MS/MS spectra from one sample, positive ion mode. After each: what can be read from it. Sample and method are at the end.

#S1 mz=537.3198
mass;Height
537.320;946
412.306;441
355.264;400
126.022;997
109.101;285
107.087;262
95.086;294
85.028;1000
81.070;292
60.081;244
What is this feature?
C25H49N2O8S+; most likely C25H48N2O8S as [M+H]+. No structure assigned. Elutes at 228 s.
Fragment ions: 60.081: C3H10N+; 81.070: C6H9+; 85.028: C4H5O2+; 95.086: C7H11+; 109.101: C8H13+; 126.022: C2H8NO3S+; 355.264: C24H35O2+ (CH14N2O6S lost); 412.306: C23H42NO5+ (C2H7NO3S lost); 537.320: C25H49N2O8S+ (precursor)
Structure candidates for C25H48N2O8S [M+H]+, most likely first: C[N+](C)(C)CC(CC(=O)[O-])OC(=O)CCCCCCCCCCCCCCC(=O)NCCS(=O)(=O)O (in silico) (21%); none of these (79%)

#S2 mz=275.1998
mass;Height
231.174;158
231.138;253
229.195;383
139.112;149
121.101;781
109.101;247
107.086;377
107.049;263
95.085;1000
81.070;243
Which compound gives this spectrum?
The ion is C18H27O2+. Elutes at 221 s.
Fragment ions: 81.070: C6H9+ (C12H18O2 lost); 95.085: C7H11+ (C11H16O2 lost); 107.049: C7H7O+ (C11H20O lost); 107.086: C8H11+ (C10H16O2 lost); 109.101: C8H13+ (C10H14O2 lost); 121.101: C9H13+ (C9H14O2 lost); 139.112: C9H15O+ (C9H12O lost); 229.195: C17H25+ (CH2O2 lost); 231.138: C15H19O2+ (C3H8 lost); 231.174: C16H23O+ (C2H4O lost)

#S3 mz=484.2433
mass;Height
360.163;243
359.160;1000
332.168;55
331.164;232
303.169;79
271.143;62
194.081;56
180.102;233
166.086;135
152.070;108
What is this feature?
C26H34N3O6+; most likely C26H33N3O6 as [M+H]+. No structure assigned. Class: Tetrapyrroles and derivatives. Elutes at 221 s.
Fragment ions: 152.070: C8H10NO2+; 166.086: C9H12NO2+; 180.102: C10H14NO2+; 194.081: C10H12NO3+; 271.143: C16H19N2O2+; 303.169: C17H23N2O3+ (C9H11NO3 lost); 331.164: C18H23N2O4+ (C8H11NO2 lost); 359.160: C19H23N2O5+ (C7H11NO lost)

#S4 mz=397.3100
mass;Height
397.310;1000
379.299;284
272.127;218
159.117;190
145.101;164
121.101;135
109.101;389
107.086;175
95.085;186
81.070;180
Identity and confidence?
The ion is C27H41O2+. Class: Steroids and steroid derivatives. Elutes at 224 s.
Fragment ions: 81.070: C6H9+; 95.085: C7H11+; 107.086: C8H11+; 109.101: C8H13+; 121.101: C9H13+; 145.101: C11H13+; 159.117: C12H15+; 379.299: C27H39O+ (H2O lost); 397.310: C27H41O2+ (precursor)

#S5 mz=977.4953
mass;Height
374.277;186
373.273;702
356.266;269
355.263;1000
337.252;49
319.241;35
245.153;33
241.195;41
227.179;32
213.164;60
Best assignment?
The ion is C48H81O16S2+. Class: Steroids and steroid derivatives. Elutes at 225 s.
Fragment ions: 213.164: C16H21+; 241.195: C18H25+; 337.252: C24H33O+; 355.263: C24H35O2+; 373.273: C24H37O3+
Structure candidates for C24H40O8S [2M+H]+, most likely first: Cholic acid 3-sulfate, CC(CCC(=O)O)C1CCC2C3C(O)CC4CC(OS(=O)(=O)O)CCC4(C)C3CC(O)C12C (13%); none of these (87%)

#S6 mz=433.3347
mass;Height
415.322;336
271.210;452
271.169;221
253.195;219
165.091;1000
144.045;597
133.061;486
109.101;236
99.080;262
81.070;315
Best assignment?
The ion is C27H45O4+. Elutes at 229 s.
Fragment ions: 81.070: C6H9+; 99.080: C6H11O+; 109.101: C8H13+; 165.091: C10H13O2+; 415.322: C27H43O3+ (H2O lost)

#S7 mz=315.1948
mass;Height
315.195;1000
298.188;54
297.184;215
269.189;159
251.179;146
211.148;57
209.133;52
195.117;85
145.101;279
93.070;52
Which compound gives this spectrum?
The ion is C20H27O3+. Class: Prenol lipids. Elutes at 232 s.
Fragment ions: 93.070: C7H9+; 145.101: C11H13+ (C9H14O3 lost); 195.117: C15H15+ (C5H12O3 lost); 209.133: C16H17+ (C4H10O3 lost); 211.148: C16H19+ (C4H8O3 lost); 251.179: C19H23+ (CH2O2 + H2O lost); 269.189: C19H25O+ (CH2O2 lost); 297.184: C20H25O2+ (H2O lost); 315.195: C20H27O3+ (precursor)

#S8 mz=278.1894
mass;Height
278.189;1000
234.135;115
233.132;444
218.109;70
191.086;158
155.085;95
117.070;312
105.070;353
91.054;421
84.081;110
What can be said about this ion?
Level 2: Amitriptyline | C20H23N | [M+H]+ | CN(C)CCC=C1c2ccccc2CCc2ccccc21. Compound class: Benzenoids > Dibenzocycloheptenes. Elutes at 231 s.
Fragment ions: 84.081: C5H10N+ (C15H14 lost); 91.054: C7H7+ benzyl/tropylium; 105.070: C8H9+ (C12H15N lost); 117.070: C9H9+ (C11H15N lost); 155.085: C12H11+ (C8H13N lost); 191.086: C15H11+ (C5H13N lost); 218.109: C17H14+•; 233.132: C18H17+ (C2H7N lost); 278.189: C20H24N+ (precursor)

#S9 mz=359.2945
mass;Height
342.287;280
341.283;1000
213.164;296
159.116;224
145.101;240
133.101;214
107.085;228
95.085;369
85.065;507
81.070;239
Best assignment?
The ion is C24H39O2+. Class: Steroids and steroid derivatives. Elutes at 233 s.
Fragment ions: 81.070: C6H9+; 85.065: C5H9O+; 95.085: C7H11+; 107.085: C8H11+; 133.101: C10H13+; 145.101: C11H13+; 159.116: C12H15+; 213.164: C16H21+ (C8H18O2 lost); 341.283: C24H37O+ (H2O lost)
Structure candidates, most likely first: CC(CCCO)C1CCC2=C3CCC4CC(O)CCC4(C)C3CC(O)C21C as [M+H-H2O]+ (17%); 5beta-Cholane-3alpha,7alpha,12alpha,24-tetrol, CC(CCCO)C1CCC2C3C(O)CC4CC(O)CCC4(C)C3CC(O)C12C as [M+H-2H2O]+ (7%); none of these (76%)

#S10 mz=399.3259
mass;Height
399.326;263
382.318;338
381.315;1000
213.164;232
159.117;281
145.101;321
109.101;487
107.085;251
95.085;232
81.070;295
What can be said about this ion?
The ion is C27H43O2+. Class: Steroids and steroid derivatives. Elutes at 234 s.
Fragment ions: 81.070: C6H9+; 95.085: C7H11+; 107.085: C8H11+; 109.101: C8H13+; 145.101: C11H13+; 159.117: C12H15+; 213.164: C16H21+ (C11H22O2 lost); 381.315: C27H41O+ (H2O lost); 399.326: C27H43O2+ (precursor)

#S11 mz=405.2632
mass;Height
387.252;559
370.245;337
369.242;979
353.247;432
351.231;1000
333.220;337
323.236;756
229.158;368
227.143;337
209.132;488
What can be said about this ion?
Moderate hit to 3a-7,12-diketo-cholanic-acid, C(CC(C)C1CCC2C3C(=O)CC4CC(O)CCC4(C)C3CC(=O)C12C)C(=O)O; C24H36O5 as [M+H]+. The formula is firmer than the structure. (Lipids and lipid-like molecules > Steroids and steroid derivatives). Elutes at 230 s.
Fragment ions: 209.132: C16H17+ (C8H20O5 lost); 227.143: C16H19O+ (C8H18O4 lost); 229.158: C16H21O+ (C8H16O4 lost); 323.236: C23H31O+ (CH6O4 lost); 351.231: C24H31O2+ (3 H2O lost); 369.242: C24H33O3+ (2 H2O lost); 387.252: C24H35O4+ (H2O lost)

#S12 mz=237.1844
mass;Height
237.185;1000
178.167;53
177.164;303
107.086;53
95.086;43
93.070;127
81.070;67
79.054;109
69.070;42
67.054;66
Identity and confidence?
C15H25O2+; most likely C15H24O2 as [M+H]+. No structure assigned. Elutes at 222 s.
Fragment ions: 67.054: C5H7+ (C10H18O2 lost); 69.070: C5H9+ (C10H16O2 lost); 79.054: C6H7+ (C9H18O2 lost); 81.070: C6H9+ (C9H16O2 lost); 93.070: C7H9+ (C8H16O2 lost); 95.086: C7H11+ (C8H14O2 lost); 107.086: C8H11+ (C7H14O2 lost); 177.164: C13H21+ (C2H4O2 lost); 237.185: C15H25O2+ (precursor)

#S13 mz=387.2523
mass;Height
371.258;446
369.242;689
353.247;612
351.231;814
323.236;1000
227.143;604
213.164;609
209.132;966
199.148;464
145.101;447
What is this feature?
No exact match. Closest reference: 3-alpha-7-beta-12-keto, CC(CCC(=O)O)C1CCC2C3C(O)CC4CC(O)CCC4(C)C3CC(=O)C12C ([M+H-2H2O]+ 371.2581), shifted by +15.9949 (+O). That gives C24H35O4+. The scaffold is a hypothesis. Co-elutes with S11, which gives this ion as a fragment: possibly formed in the source. Elutes at 232 s.
Fragment ions: 145.101: C11H13+; 199.148: C15H19+ (C9H16O4 lost); 209.132: C16H17+ (C8H18O4 lost); 213.164: C16H21+ (C8H14O4 lost); 227.143: C16H19O+ (C8H16O3 lost); 323.236: C23H31O+ (CH2O2 + H2O lost); 351.231: C24H31O2+ (2 H2O lost); 369.242: C24H33O3+ (H2O lost)

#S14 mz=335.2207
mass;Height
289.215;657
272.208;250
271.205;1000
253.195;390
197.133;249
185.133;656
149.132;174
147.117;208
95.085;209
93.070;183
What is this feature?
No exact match. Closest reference: 7beta,18-Dihydroxykaurenolide, C=C1CC23CC1CCC2C1(C)CCCC2(CO)C(=O)OC(C21)C3O ([M+H]+ 333.2060), shifted by +2.0157 (+H2). Likely C20H30O4, observed as [M+H]+. The formula is firmer than the structure. Elutes at 227 s.
Fragment ions: 93.070: C7H9+; 95.085: C7H11+; 147.117: C11H15+ (C9H16O4 lost); 149.132: C11H17+ (C9H14O4 lost); 185.133: C14H17+ (C6H14O4 lost); 253.195: C19H25+ (CH6O4 lost); 271.205: C19H27O+ (CH2O2 + H2O lost); 289.215: C19H29O2+ (CH2O2 lost)

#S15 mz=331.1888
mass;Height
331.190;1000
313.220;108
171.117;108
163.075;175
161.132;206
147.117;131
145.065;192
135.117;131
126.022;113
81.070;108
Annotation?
The ion is C20H27O4+. Elutes at 221 s.
Fragment ions: 81.070: C6H9+; 135.117: C10H15+ (C10H12O4 lost); 145.065: C10H9O+ (C10H18O3 lost); 147.117: C11H15+ (C9H12O4 lost); 161.132: C12H17+ (C8H10O4 lost); 163.075: C10H11O2+ (C10H16O2 lost); 171.117: C13H15+ (C7H12O4 lost); 331.190: C20H27O4+ (precursor)

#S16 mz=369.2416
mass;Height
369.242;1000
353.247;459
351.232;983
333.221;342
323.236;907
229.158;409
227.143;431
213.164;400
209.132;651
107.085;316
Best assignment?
The ion is C24H33O3+. Class: Steroids and steroid derivatives. Elutes at 232 s.
Fragment ions: 107.085: C8H11+; 209.132: C16H17+ (C8H16O3 lost); 213.164: C16H21+ (C8H12O3 lost); 227.143: C16H19O+ (C8H14O2 lost); 229.158: C16H21O+ (C8H12O2 lost); 323.236: C23H31O+ (CH2O2 lost); 333.221: C24H29O+ (2 H2O lost); 351.232: C24H31O2+ (H2O lost); 369.242: C24H33O3+ (precursor)

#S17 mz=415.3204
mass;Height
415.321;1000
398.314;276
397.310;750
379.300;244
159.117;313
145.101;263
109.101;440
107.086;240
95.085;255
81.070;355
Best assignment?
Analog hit: cholestan-6-oxo-3,5-diol (LMST01010126) | CC(C)CCCC(C)C1CCC2C3CC(=O)C4(O)CC(O)CCC4(C)C3CCC12C | [M+H-H2O]+ | delta +13.9793 | +O -H2. Ion formula C27H43O3+. Reads as CH2 oxidized to a carbonyl. The scaffold is a hypothesis. Elutes at 228 s.
Fragment ions: 81.070: C6H9+; 95.085: C7H11+; 107.086: C8H11+; 109.101: C8H13+; 145.101: C11H13+; 159.117: C12H15+; 379.300: C27H39O+ (2 H2O lost); 397.310: C27H41O2+ (H2O lost); 415.321: C27H43O3+ (precursor)

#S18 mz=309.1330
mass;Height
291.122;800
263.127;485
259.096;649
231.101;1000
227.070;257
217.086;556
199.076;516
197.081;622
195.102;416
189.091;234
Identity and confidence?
C16H21O6+; most likely C16H20O6 as [M+H]+. No structure assigned. Class: Prenol lipids. Elutes at 237 s.
Fragment ions: 189.091: C12H13O2+ (C4H8O4 lost); 195.102: C11H15O3+ (C5H6O3 lost); 197.081: C10H13O4+ (C6H8O2 lost); 199.076: C13H11O2+ (C3H10O4 lost); 217.086: C13H13O3+ (C3H8O3 lost); 227.070: C14H11O3+ (C2H10O3 lost); 231.101: C14H15O3+ (C2H6O3 lost); 259.096: C15H15O4+ (CH6O2 lost); 263.127: C15H19O4+ (CH2O2 lost); 291.122: C16H19O5+ (H2O lost)
Structure candidates for C16H20O6 [M+H]+, most likely first: COC1=C(OC)C(=O)C(CCC2(C)CCC(=O)O2)=C(C)C1=O (30%); COC1=C(OC)C(=O)C(CC=C(C)CCC(=O)O)=C(C)C1=O (17%); COCC12C(=O)C(OC)=CC(=O)C1CC=C(C)C2CC(=O)O (9%); C=CCC1=C(C(C)(C)CC(=O)O)C(=O)C(OC)=C(OC)C1=O (4%); none of these (40%)

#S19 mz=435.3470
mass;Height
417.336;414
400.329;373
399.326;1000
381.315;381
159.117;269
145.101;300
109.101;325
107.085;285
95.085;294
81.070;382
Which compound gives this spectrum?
The ion is C27H47O4+. Class: Steroids and steroid derivatives. Elutes at 235 s.
Fragment ions: 81.070: C6H9+; 95.085: C7H11+; 107.085: C8H11+; 109.101: C8H13+; 145.101: C11H13+; 159.117: C12H15+; 381.315: C27H41O+ (3 H2O lost); 399.326: C27H43O2+ (2 H2O lost); 417.336: C27H45O3+ (H2O lost)

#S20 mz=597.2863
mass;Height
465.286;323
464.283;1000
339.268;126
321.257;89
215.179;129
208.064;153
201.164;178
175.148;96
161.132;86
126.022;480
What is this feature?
[M+NH4]+ of C26H45NO9S2: Taurochenodeoxycholic acid 3-sulfate, CC(CCC(=O)NCCS(=O)(=O)O)C1CCC2C3C(O)CC4CC(OS(=O)(=O)O)CCC4(C)C3CCC12C, or an isomer much like it. Class: Steroids and steroid derivatives. Elutes at 228 s.
Fragment ions: 126.022: C2H8NO3S+; 161.132: C12H17+; 175.148: C13H19+; 201.164: C15H21+; 208.064: C7H14NO4S+; 215.179: C16H23+; 339.268: C24H35O+
Structure candidates for C26H45NO9S2 [M+NH4]+, most likely first: Taurochenodeoxycholic acid 3-sulfate, CC(CCC(=O)NCCS(=O)(=O)O)C1CCC2C3C(O)CC4CC(OS(=O)(=O)O)CCC4(C)C3CCC12C (38%); Taurochenodeoxycholic acid 7-sulfate, CC(CCC(=O)NCCS(=O)(=O)O)C1CCC2C3C(OS(=O)(=O)O)CC4CC(O)CCC4(C)C3CCC12C (12%); taurodeoxycholic acid 3-sulfate, CC(CCC(=O)NCCS(=O)(=O)O)C1CCC2C3CCC4CC(OS(=O)(=O)O)CCC4(C)C3CC(O)C12C (9%); none of these (41%)

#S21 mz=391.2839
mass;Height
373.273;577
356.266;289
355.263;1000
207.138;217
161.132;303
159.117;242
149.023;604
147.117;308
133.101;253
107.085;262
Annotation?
The ion is C24H39O4+. Class: Steroids and steroid derivatives. Elutes at 233 s.
Fragment ions: 107.085: C8H11+; 133.101: C10H13+; 147.117: C11H15+; 149.023: C8H5O3+; 159.117: C12H15+; 161.132: C12H17+; 207.138: C13H19O2+ (C11H20O2 lost); 355.263: C24H35O2+ (2 H2O lost); 373.273: C24H37O3+ (H2O lost)

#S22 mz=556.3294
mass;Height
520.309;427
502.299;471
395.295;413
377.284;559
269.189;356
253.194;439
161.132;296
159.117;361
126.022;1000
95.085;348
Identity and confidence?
C29H50NO7S+; most likely C29H49NO7S as [M+H]+. No structure assigned. Class: Steroids and steroid derivatives. Elutes at 231 s.
Fragment ions: 95.085: C7H11+; 126.022: C2H8NO3S+; 159.117: C12H15+; 161.132: C12H17+; 253.194: C19H25+; 269.189: C19H25O+; 377.284: C27H37O+ (C2H13NO6S lost); 395.295: C27H39O2+ (C2H11NO5S lost); 502.299: C29H44NO4S+ (3 H2O lost); 520.309: C29H46NO5S+ (2 H2O lost)

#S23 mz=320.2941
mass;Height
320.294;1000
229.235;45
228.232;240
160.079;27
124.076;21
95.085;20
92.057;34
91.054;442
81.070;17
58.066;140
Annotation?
C21H38NO+; most likely C21H38NO as [M]+. No structure assigned. Class: Benzene and substituted derivatives. Elutes at 235 s.
Fragment ions: 58.066: C3H8N+; 91.054: C7H7+; 95.085: C7H11+; 124.076: C7H10NO+ (C14H28 lost); 228.232: C14H30NO+ (C7H8 lost); 320.294: C21H38NO+ (precursor)
Structure candidates for C21H38NO [M]+, most likely first: benzyl-(12-hydroxydodecyl)-dimethylazanium, C[N+](C)(CCCCCCCCCCCCO)Cc1ccccc1 (49%); benzyl-(11-hydroxydodecyl)-dimethylazanium, CC(O)CCCCCCCCCC[N+](C)(C)Cc1ccccc1 (8%); benzyl-(2-hydroxydodecyl)-dimethylazanium, CCCCCCCCCCC(O)C[N+](C)(C)Cc1ccccc1 (5%); none of these (38%)

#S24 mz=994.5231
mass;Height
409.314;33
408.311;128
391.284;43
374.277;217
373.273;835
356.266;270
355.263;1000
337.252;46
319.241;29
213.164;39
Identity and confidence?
The ion is C48H84NO16S2+. Another ion of the same compound would help confirm this. Elutes at 226 s.
Fragment ions: 337.252: C24H33O+; 355.263: C24H35O2+; 373.273: C24H37O3+; 391.284: C24H39O4+; 408.311: C24H42NO4+

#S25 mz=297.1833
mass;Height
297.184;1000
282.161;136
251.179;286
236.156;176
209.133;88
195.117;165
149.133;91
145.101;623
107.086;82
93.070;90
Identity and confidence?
The ion is C20H25O2+. Class: Prenol lipids. Elutes at 230 s.
Fragment ions: 93.070: C7H9+; 107.086: C8H11+ (C12H14O2 lost); 145.101: C11H13+ (C9H12O2 lost); 149.133: C11H17+ (C9H8O2 lost); 195.117: C15H15+ (C5H10O2 lost); 209.133: C16H17+ (C4H8O2 lost); 236.156: C18H20+•; 251.179: C19H23+ (CH2O2 lost); 282.161: C19H22O2+•; 297.184: C20H25O2+ (precursor)

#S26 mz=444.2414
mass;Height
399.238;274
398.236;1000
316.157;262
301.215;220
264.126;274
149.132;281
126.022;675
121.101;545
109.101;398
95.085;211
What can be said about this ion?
C22H38NO6S+; most likely C22H37NO6S as [M+H]+. No structure assigned. Class: Prenol lipids. Elutes at 233 s.
Fragment ions: 95.085: C7H11+; 109.101: C8H13+; 121.101: C9H13+; 126.022: C2H8NO3S+; 149.132: C11H17+; 264.126: C11H22NO4S+ (C11H16O2 lost); 301.215: C20H29O2+ (C2H9NO4S lost); 316.157: C15H26NO4S+ (C7H12O2 lost); 398.236: C21H36NO4S+ (CH2O2 lost)

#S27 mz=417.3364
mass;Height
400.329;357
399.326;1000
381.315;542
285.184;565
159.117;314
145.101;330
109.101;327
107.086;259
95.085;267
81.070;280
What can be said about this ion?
The ion is C27H45O3+. Class: Steroids and steroid derivatives. Elutes at 232 s.
Fragment ions: 81.070: C6H9+; 95.085: C7H11+; 107.086: C8H11+; 109.101: C8H13+; 145.101: C11H13+; 159.117: C12H15+; 381.315: C27H41O+ (2 H2O lost); 399.326: C27H43O2+ (H2O lost)

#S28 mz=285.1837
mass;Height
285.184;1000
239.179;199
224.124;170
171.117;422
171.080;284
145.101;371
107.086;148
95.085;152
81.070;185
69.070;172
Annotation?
The ion is C19H25O2+. Elutes at 224 s.
Fragment ions: 69.070: C5H9+; 81.070: C6H9+; 95.085: C7H11+ (C12H14O2 lost); 107.086: C8H11+ (C11H14O2 lost); 145.101: C11H13+ (C8H12O2 lost); 171.080: C12H11O+ (C7H14O lost); 171.117: C13H15+ (C6H10O2 lost); 239.179: C18H23+ (CH2O2 lost); 285.184: C19H25O2+ (precursor)

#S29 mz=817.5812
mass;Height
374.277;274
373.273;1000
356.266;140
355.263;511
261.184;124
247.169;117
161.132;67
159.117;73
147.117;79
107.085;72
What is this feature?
The ion is C48H81O10+. Class: Steroids and steroid derivatives. Elutes at 231 s.
Fragment ions: 107.085: C8H11+; 147.117: C11H15+; 159.117: C12H15+; 161.132: C12H17+; 247.169: C16H23O2+; 261.184: C17H25O2+; 355.263: C24H35O2+; 373.273: C24H37O3+
Structure candidates for C24H40O5 [2M+H]+, most likely first: cholic acid, CC(CCC(=O)O)C1CCC2C3C(O)CC4CC(O)CCC4(C)C3CC(O)C12C (30%); none of these (70%)

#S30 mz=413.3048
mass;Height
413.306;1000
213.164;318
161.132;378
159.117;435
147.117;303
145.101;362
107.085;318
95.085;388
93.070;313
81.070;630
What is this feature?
The ion is C27H41O3+. Class: Steroids and steroid derivatives. Elutes at 235 s.
Fragment ions: 81.070: C6H9+; 93.070: C7H9+; 95.085: C7H11+; 107.085: C8H11+; 145.101: C11H13+; 147.117: C11H15+; 159.117: C12H15+; 161.132: C12H17+; 213.164: C16H21+; 413.306: C27H41O3+ (precursor)

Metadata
Sample origin: Mus musculus
Instrument: Q-Exactive
Preparation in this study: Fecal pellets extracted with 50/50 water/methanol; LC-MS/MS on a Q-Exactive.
Sample metadata: latitude and longitude as deposited: 32.84 N, 117.26 W; time: collection 11; cage: 1; setting: In chamber; dose: 8 weeks; genotype: LDLR knockout; extract: 50/50 water/methanol; material: feces; medium: high-fat diet; treatment: intermittent hypoxia (IHH)
Project: Mouse Fecal Metabolites
Accession: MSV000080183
